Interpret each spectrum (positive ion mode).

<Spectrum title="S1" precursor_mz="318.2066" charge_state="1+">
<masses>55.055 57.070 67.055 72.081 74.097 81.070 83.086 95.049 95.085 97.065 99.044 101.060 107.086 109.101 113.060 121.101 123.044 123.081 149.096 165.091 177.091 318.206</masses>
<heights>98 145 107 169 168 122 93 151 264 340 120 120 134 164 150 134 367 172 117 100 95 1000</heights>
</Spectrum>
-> Tentative composition C19H28NO3+. Retention time: 4.4 min.
Peak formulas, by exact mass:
m/z 55.055 C4H7+
m/z 57.070 C4H9+
m/z 67.055 C5H7+
m/z 72.081 C4H10N+
m/z 74.097 C4H12N+
m/z 81.070 C6H9+
m/z 83.086 C6H11+
m/z 95.049 C6H7O+
m/z 95.085 C7H11+
m/z 97.065 C6H9O+
m/z 99.044 C5H7O2+
m/z 101.060 C5H9O2+
m/z 107.086 C8H11+
m/z 109.101 C8H13+
m/z 113.060 C6H9O2+
m/z 121.101 C9H13+
m/z 123.044 C7H7O2+
m/z 123.081 C8H11O+
m/z 149.096 C10H13O+
m/z 165.091 C10H13O2+
m/z 177.091 C11H13O2+
m/z 318.206 C19H28NO3+ (precursor)

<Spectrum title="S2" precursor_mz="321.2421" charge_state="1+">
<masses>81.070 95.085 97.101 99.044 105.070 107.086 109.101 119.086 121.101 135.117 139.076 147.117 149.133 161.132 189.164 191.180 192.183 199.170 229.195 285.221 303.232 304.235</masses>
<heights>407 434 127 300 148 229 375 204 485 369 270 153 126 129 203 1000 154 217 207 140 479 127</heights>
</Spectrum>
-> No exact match. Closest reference: FA 20:3 ([M+H-H2O]+ 289.2526), shifted by +31.9898 (+O2). (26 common, 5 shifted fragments) That gives C20H33O3+. Treat the relationship as a lead only. Retention time: 4.5 min.
Peak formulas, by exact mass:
m/z 81.070 C6H9+
m/z 95.085 C7H11+
m/z 97.101 C7H13+
m/z 99.044 C5H7O2+
m/z 105.070 C8H9+
m/z 107.086 C8H11+
m/z 109.101 C8H13+
m/z 119.086 C9H11+
m/z 121.101 C9H13+
m/z 135.117 C10H15+
m/z 139.076 C8H11O2+
m/z 147.117 C11H15+
m/z 149.133 C11H17+
m/z 161.132 C12H17+
m/z 189.164 C14H21+
m/z 191.180 C14H23+
m/z 303.232 C20H31O2+ (loss of H2O)

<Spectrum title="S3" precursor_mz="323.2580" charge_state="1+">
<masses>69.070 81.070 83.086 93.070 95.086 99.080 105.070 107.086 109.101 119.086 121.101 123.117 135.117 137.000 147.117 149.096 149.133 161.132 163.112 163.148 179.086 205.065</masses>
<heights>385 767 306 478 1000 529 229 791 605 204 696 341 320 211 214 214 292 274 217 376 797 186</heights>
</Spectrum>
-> Ion formula C20H35O3+; adduct and structure open. Retention time: 5.4 min.
Peak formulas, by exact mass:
m/z 69.070 C5H9+
m/z 81.070 C6H9+
m/z 83.086 C6H11+
m/z 93.070 C7H9+
m/z 95.086 C7H11+
m/z 99.080 C6H11O+
m/z 105.070 C8H9+
m/z 107.086 C8H11+
m/z 109.101 C8H13+
m/z 119.086 C9H11+
m/z 121.101 C9H13+
m/z 123.117 C9H15+
m/z 135.117 C10H15+
m/z 147.117 C11H15+
m/z 149.096 C10H13O+
m/z 149.133 C11H17+
m/z 161.132 C12H17+
m/z 163.112 C11H15O+
m/z 163.148 C12H19+

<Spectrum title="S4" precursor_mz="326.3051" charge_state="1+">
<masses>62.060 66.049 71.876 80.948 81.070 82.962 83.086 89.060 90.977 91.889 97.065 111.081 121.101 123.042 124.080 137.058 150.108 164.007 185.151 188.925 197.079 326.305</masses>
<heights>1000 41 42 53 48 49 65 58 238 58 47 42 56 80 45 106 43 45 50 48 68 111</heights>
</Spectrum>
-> Lipid: NAE 18:1 (C20H39NO2, [M+H]+). Retention time: 6.3 min.
Peak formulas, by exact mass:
m/z 62.060 C2H8NO+
m/z 81.070 C6H9+
m/z 83.086 C6H11+
m/z 97.065 C6H9O+
m/z 111.081 C7H11O+
m/z 121.101 C9H13+
m/z 326.305 C20H40NO2+ (precursor)
